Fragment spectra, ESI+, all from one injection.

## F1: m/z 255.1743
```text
81.0705 ... 192 C6H9+
93.0706 ... 102 C7H9+
95.0860 ... 263 C7H11+
107.0860 ... 95 C8H11+
109.1016 ... 152 C8H13+
119.0855 ... 81 C9H11+
121.1015 ... 116 C9H13+
123.1170 ... 86 C9H15+
149.0961 ... 92 C10H13O+
149.1323 ... 68 C11H17+
157.1011 ... 100 C12H13+ (C6H10O lost)
171.1169 ... 90 C13H15+ (C5H8O lost)
195.1154 ... 125
197.1328 ... 138 C15H17+ (C3H6O lost)
199.1119 ... 196 C14H15O+ (C4H8 lost)
213.1278 ... 74 C15H17O+ (C3H6 lost)
240.1141 ... 70
255.1741 ... 999 C18H23O+ (precursor)
```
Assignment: Ion formula C18H23O+; adduct and structure open. Confidence 1.00. Retention 631 s.

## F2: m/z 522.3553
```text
86.0971 ... 201 C5H12N+
104.1075 ... 833 C5H14NO+
125.0001 ... 88 C2H6O4P+
184.0735 ... 999 C5H15NO4P+
504.3452 ... 85 C26H51NO6P+ (H2O lost)
522.3560 ... 170 C26H53NO7P+ (precursor)
```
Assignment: Fragments are those of a lysophosphatidylcholine. Mass fits LPC 18:1, C26H52NO7P, as [M+H]+. Retention 621 s.

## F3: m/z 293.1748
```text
107.0859 ... 50 C8H11+
111.0445 ... 38 C6H7O2+
145.1011 ... 36 C11H13+
149.0963 ... 32 C10H13O+
149.1327 ... 37 C11H17+
153.0548 ... 63 C8H9O3+
159.0803 ... 31 C11H11O+
163.1118 ... 42 C11H15O+
173.0962 ... 41 C12H13O+
177.0912 ... 33 C11H13O2+
181.0497 ... 168 C9H9O4+
191.1067 ... 102 C12H15O2+
209.1173 ... 206 C12H17O3+ (C5H8O lost)
219.1021 ... 69 C13H15O3+ (C4H10O lost)
233.1538 ... 39 C15H21O2+ (C2H4O2 lost)
237.1123 ... 656 C13H17O4+ (C4H8 lost)
251.1271 ... 64
293.1753 ... 999 C17H25O4+ (precursor)
```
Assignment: Ion formula C17H25O4+; adduct and structure open. Confidence 0.99. Retention 625 s.

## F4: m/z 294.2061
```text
161.0961 ... 372 C11H13O+
165.0547 ... 192 C9H9O3+
175.1118 ... 100 C12H15O+
179.1067 ... 96 C11H15O2+
203.1067 ... 417
221.1172 ... 999 C13H17O3+ (C4H11N lost)
```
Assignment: Ion formula C17H28NO3+; adduct and structure open. Likely class: Benzene and substituted derivatives. Confidence 1.00. Retention 621 s.

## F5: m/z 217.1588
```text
119.0860 ... 25 C9H11+ (C6H10O lost)
133.1014 ... 31 C10H13+ (C5H8O lost)
143.0856 ... 23 C11H11+ (C4H10O lost)
145.1015 ... 10 C11H13+ (C4H8O lost)
156.0935 ... 19
157.1012 ... 69 C12H13+ (C3H8O lost)
159.1170 ... 33 C12H15+ (C3H6O lost)
161.0962 ... 45 C11H13O+ (C4H8 lost)
170.1090 ... 34 C13H14+•
171.1169 ... 204 C13H15+ (C2H6O lost)
173.1326 ... 36 C13H17+ (C2H4O lost)
175.1119 ... 15 C12H15O+ (C3H6 lost)
175.1481 ... 20 C13H19+ (C2H2O lost)
184.1248 ... 34 C14H16+•
199.1483 ... 160 C15H19+ (H2O lost)
217.1588 ... 999 C15H21O+ (precursor)
```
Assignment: Ion formula C15H21O+; adduct and structure open. Confidence 1.00. Retention 636 s.

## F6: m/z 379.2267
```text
81.0706 ... 59 C6H9+
95.0861 ... 59 C7H11+
105.0705 ... 70 C8H9+
107.0859 ... 58 C8H11+
119.0860 ... 158 C9H11+
129.0186 ... 136
133.1014 ... 999 C10H13+
145.1013 ... 65 C11H13+
147.0806 ... 94 C10H11O+
159.0807 ... 65 C11H11O+
171.1172 ... 104 C13H15+
186.0840 ... 58
199.1122 ... 107 C14H15O+
213.1274 ... 63 C15H17O+
223.1122 ... 156 C16H15O+
227.1069 ... 79 C15H15O2+
241.1227 ... 122 C16H17O2+
347.1372 ... 65
```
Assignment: Ion formula C25H31O3+; adduct and structure open. Confidence 0.99. Retention 631 s.

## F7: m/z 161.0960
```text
91.0548 ... 55 C7H7+ (C4H6O lost)
93.0705 ... 28 C7H9+ (C4H4O lost)
105.0704 ... 283 C8H9+ (C3H4O lost)
117.0703 ... 20 C9H9+ (C2H4O lost)
119.0856 ... 22 C9H11+ (C2H2O lost)
121.0651 ... 34 C8H9O+ (C3H4 lost)
128.0624 ... 25
131.0857 ... 35 C10H11+ (CH2O lost)
133.0652 ... 40
133.1014 ... 247 C10H13+ (CO lost)
143.0856 ... 18 C11H11+ (H2O lost)
146.0728 ... 79 C10H10O+•
161.0963 ... 999 C11H13O+ (precursor)
```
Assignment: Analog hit: 4-Phenyl-3-buten-2-one | CC(=O)C=Cc1ccccc1 | [M+H]+ | delta +14.0157 | +CH2. 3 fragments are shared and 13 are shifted. Formula C11H12O, [M+H]+. Most simply one more CH2 (methylated form or homolog), position undetermined. The scaffold is a hypothesis. May be an in-source fragment of F4. Retention 621 s.

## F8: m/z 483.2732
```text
81.0706 ... 63 C6H9+
83.0862 ... 114 C6H11+
93.0704 ... 43 C7H9+
95.0861 ... 56 C7H11+
97.1018 ... 128 C7H13+
98.9848 ... 106 H4O4P+
109.1016 ... 53 C8H13+
121.1016 ... 60 C9H13+
155.0105 ... 220 C3H8O5P+
227.2007 ... 456 C14H27O2+
228.2041 ... 620
311.2581 ... 999 C19H35O3+
342.3087 ... 76
447.2521 ... 120 C22H40O7P+ (2 H2O lost)
```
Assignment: Likely formula C22H43O9P ([M+H]+, ion C22H44O9P+). Likely class: Glycerophospholipids. Confidence 0.98. Retention 636 s.

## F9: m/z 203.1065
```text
105.0703 ... 42 C8H9+ (C5H6O2 lost)
133.1013 ... 56 C10H13+ (C3H2O2 lost)
157.1013 ... 46 C12H13+ (CH2O2 lost)
161.0962 ... 999 C11H13O+ (C2H2O lost)
170.1090 ... 87
175.1118 ... 178 C12H15O+ (CO lost)
185.1326 ... 190
203.1069 ... 456 C13H15O2+ (precursor)
```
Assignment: Ion formula C13H15O2+; adduct and structure open. Confidence 1.00. Retention 621 s.

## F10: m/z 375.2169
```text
111.0809 ... 616 C7H11O+
133.1013 ... 74 C10H13+
139.0755 ... 999 C8H11O2+
145.1015 ... 79 C11H13+
149.0599 ... 133 C9H9O2+
157.1013 ... 248 C12H13+
163.0756 ... 88 C10H11O2+
171.1019 ... 97 C9H15O3+
191.0704 ... 265 C11H11O3+
223.1486 ... 165 C17H19+
265.1587 ... 180 C19H21O+
269.1539 ... 204 C18H21O2+
283.1696 ... 249 C19H23O2+ (C3H8O3 lost)
293.1537 ... 165 C20H21O2+ (C2H10O3 lost)
297.1855 ... 150 C20H25O2+ (C2H6O3 lost)
311.1642 ... 254
315.1959 ... 220 C20H27O3+ (C2H4O2 lost)
343.1906 ... 101 C21H27O4+ (CH4O lost)
```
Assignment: Ion formula C22H31O5+; adduct and structure open. Confidence 1.00. Retention 626 s.

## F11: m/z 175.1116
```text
91.0547 ... 51 C7H7+ (C5H8O lost)
105.0704 ... 149 C8H9+ (C4H6O lost)
107.0860 ... 29 C8H11+ (C4H4O lost)
119.0859 ... 274 C9H11+ (C3H4O lost)
121.0649 ... 65 C8H9O+ (C4H6 lost)
131.0856 ... 37 C10H11+ (C2H4O lost)
133.0650 ... 71 C9H9O+ (C3H6 lost)
133.1013 ... 189 C10H13+ (C2H2O lost)
142.0778 ... 54 C11H10+•
145.0651 ... 39 C10H9O+ (C2H6 lost)
145.1014 ... 29 C11H13+ (CH2O lost)
146.0732 ... 37 C10H10O+•
147.0809 ... 124 C10H11O+ (C2H4 lost)
147.1169 ... 126 C11H15+ (CO lost)
151.9387 ... 79
157.1013 ... 87 C12H13+ (H2O lost)
160.0885 ... 144 C11H12O+•
175.1118 ... 999 C12H15O+ (precursor)
```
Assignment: Ion formula C12H15O+; adduct and structure open. Confidence 1.00. Retention 622 s.

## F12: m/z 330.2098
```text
90.0555 ... 96 C3H8NO2+
91.0547 ... 88 C7H7+
102.0918 ... 82 C5H12NO+
127.0578 ... 92 C7H11S+
135.1170 ... 123 C10H15+
149.0235 ... 44
169.1046 ... 999 C10H17S+
186.1312 ... 141 C10H20NS+
229.1257 ... 410 C12H21O2S+
246.1523 ... 192 C12H24NO2S+ (C5H8O lost)
270.1886 ... 235 C15H28NOS+ (C2H4O2 lost)
```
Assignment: Likely formula C17H31NO3S ([M+H]+, ion C17H32NO3S+). Likely class: Carboxylic acids and derivatives. Confidence 0.91. Retention 629 s.

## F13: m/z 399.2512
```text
83.0862 ... 258 C6H11+
98.9846 ... 222 H4O4P+
101.0965 ... 265 C6H13O+ (piece *CCOCCCC)
125.0000 ... 78 C2H6O4P+
143.0105 ... 193 C2H8O5P+
199.0730 ... 999 C6H16O5P+
299.1618 ... 351
399.2527 ... 51 C18H40O7P+ (precursor)
```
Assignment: Level 2: Tri(butoxyethyl)phosphate | C18H39O7P | [M+H]+ | CCCCOCCOP(=O)(OCCOCCCC)OCCOCCCC. Belongs to Organic acids and derivatives > Organic phosphoric acids and derivatives. Retention 624 s.

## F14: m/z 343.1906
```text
81.0704 ... 560 C6H9+
85.0654 ... 336 C5H9O+
93.0705 ... 377 C7H9+
95.0862 ... 534 C7H11+
107.0861 ... 381 C8H11+
109.1015 ... 332 C8H13+
119.0856 ... 372 C9H11+
133.1012 ... 462 C10H13+
209.1325 ... 391 C16H17+
223.1492 ... 459 C17H19+
247.1703 ... 404 C16H23O2+ (C5H4O2 lost)
251.1435 ... 371 C18H19O+ (C3H8O3 lost)
269.1545 ... 642 C18H21O2+ (C3H6O2 lost)
283.1697 ... 660 C19H23O2+ (C2H4O2 lost)
311.1645 ... 999 C20H23O3+ (CH4O lost)
311.2010 ... 299
325.2170 ... 294
343.1905 ... 973 C21H27O4+ (precursor)
```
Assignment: Ion formula C21H27O4+; adduct and structure open. Confidence 1.00. Retention 635 s.

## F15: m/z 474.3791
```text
81.0707 ... 170 C6H9+
93.0705 ... 148 C7H9+
95.0862 ... 167 C7H11+
107.0860 ... 144 C8H11+
109.1017 ... 196 C8H13+
119.0857 ... 158 C9H11+
121.1012 ... 122 C9H13+
133.1013 ... 170 C10H13+
145.1015 ... 159 C11H13+
171.1169 ... 122 C13H15+
185.1327 ... 129 C14H17+
236.1496 ... 999 C10H22NO5+
337.2146 ... 159
397.2383 ... 176
425.2344 ... 164
443.2452 ... 144
456.3697 ... 366 C26H50NO5+ (H2O lost)
474.3796 ... 968 C26H52NO6+ (precursor)
```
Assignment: Level 3: LDGTS 16:0 | C26H51NO6 | [M+H]+. Retention 632 s.

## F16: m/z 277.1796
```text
137.0598 ... 41 C8H9O2+
161.0962 ... 999 C11H13O+
163.0754 ... 71 C10H11O2+
165.0547 ... 289 C9H9O3+
175.1118 ... 255 C12H15O+
179.1067 ... 173 C11H15O2+ (C6H10O lost)
203.1067 ... 677 C13H15O2+ (C4H10O lost)
219.1379 ... 89 C14H19O2+ (C3H6O lost)
221.1172 ... 618 C13H17O3+ (C4H8 lost)
277.1799 ... 115 C17H25O3+ (precursor)
```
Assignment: Ion formula C17H25O3+; adduct and structure open. Confidence 1.00. Retention 621 s.
Candidates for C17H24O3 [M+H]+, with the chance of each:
  CC(C)(C)C1=CC(=CC(=O)CO)C=C(C(C)(C)C)C1=O (10%)
  none of these (90%)

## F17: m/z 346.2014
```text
95.0861 ... 69 C7H11+
109.1016 ... 63 C8H13+
119.0861 ... 64 C9H11+
121.1018 ... 67 C9H13+
135.1172 ... 69 C10H15+
195.1174 ... 91 C15H15+
209.1332 ... 174 C16H17+
223.1119 ... 455
237.1277 ... 272 C17H17O+
251.2012 ... 71
255.1386 ... 92 C17H19O2+ (C3H9NO2 lost)
265.1225 ... 999 C18H17O2+ (C2H11NO2 lost)
269.1538 ... 303 C18H21O2+ (C2H7NO2 lost)
272.1731 ... 107
297.1486 ... 684
314.1815 ... 124
329.1753 ... 82 C20H25O4+ (NH3 lost)
329.2105 ... 89
```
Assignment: Likely formula C20H24O4 ([M+NH4]+, ion C20H28NO4+). Confidence 0.97. Retention 620 s.

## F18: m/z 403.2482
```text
81.0705 ... 208 C6H9+
91.0548 ... 198 C7H7+
93.0701 ... 185 C7H9+
95.0861 ... 677 C7H11+
105.0703 ... 287 C8H9+
107.0860 ... 271 C8H11+
109.1014 ... 320 C8H13+
119.0858 ... 290 C9H11+
131.0856 ... 216 C10H11+
133.1013 ... 999 C10H13+
135.0806 ... 181 C9H11O+
137.0965 ... 272 C9H13O+
149.0960 ... 222 C10H13O+
151.0756 ... 215 C9H11O2+
161.1323 ... 498 C12H17+
169.0861 ... 315 C9H13O3+
177.0913 ... 206 C11H13O2+
195.1019 ... 181 C11H15O3+
```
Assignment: Ion formula C24H35O5+; adduct and structure open. Confidence 1.00. Retention 629 s.

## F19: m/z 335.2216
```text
81.0705 ... 96 C6H9+
93.0706 ... 103 C7H9+
95.0863 ... 118 C7H11+
107.0859 ... 150 C8H11+
109.1018 ... 98 C8H13+
119.0861 ... 87 C9H11+
133.1016 ... 93 C10H13+
135.0805 ... 95 C9H11O+
135.1171 ... 108 C10H15+
145.1014 ... 88 C11H13+
163.0754 ... 267 C10H11O2+
175.1126 ... 87 C12H15O+
191.1067 ... 126 C12H15O2+
261.1851 ... 999 C17H25O2+ (C3H6O2 lost)
275.2012 ... 108 C18H27O2+ (C2H4O2 lost)
303.1989 ... 101
317.2116 ... 449 C20H29O3+ (H2O lost)
335.2209 ... 113 C20H31O4+ (precursor)
```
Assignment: Likely formula C20H30O4 ([M+H]+, ion C20H31O4+). Confidence 0.94. Retention 638 s.

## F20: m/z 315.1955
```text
95.0861 ... 82 C7H11+
107.0860 ... 128 C8H11+
119.0860 ... 86 C9H11+
133.1012 ... 77 C10H13+
145.1014 ... 105 C11H13+
157.1013 ... 104 C12H13+
171.1168 ... 96 C13H15+
185.0966 ... 106 C13H13O+
199.1121 ... 95 C14H15O+
203.0707 ... 93 C12H11O3+
237.1641 ... 84 C18H21+ (C2H6O3 lost)
247.1701 ... 103 C16H23O2+ (C4H4O lost)
255.1374 ... 99
255.1745 ... 157 C18H23O+ (C2H4O2 lost)
259.1334 ... 179 C16H19O3+ (C4H8 lost)
283.1697 ... 167 C19H23O2+ (CH4O lost)
297.1856 ... 80 C20H25O2+ (H2O lost)
315.1958 ... 999 C20H27O3+ (precursor)
```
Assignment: Ion formula C20H27O3+; adduct and structure open. Confidence 1.00. Retention 633 s.

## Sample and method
Source given for the study: environmental samples
Instrument: Q Exactive
Preparation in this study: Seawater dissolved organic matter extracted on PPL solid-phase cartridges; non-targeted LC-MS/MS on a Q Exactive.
Extract: PPL solid-phase extraction
Material: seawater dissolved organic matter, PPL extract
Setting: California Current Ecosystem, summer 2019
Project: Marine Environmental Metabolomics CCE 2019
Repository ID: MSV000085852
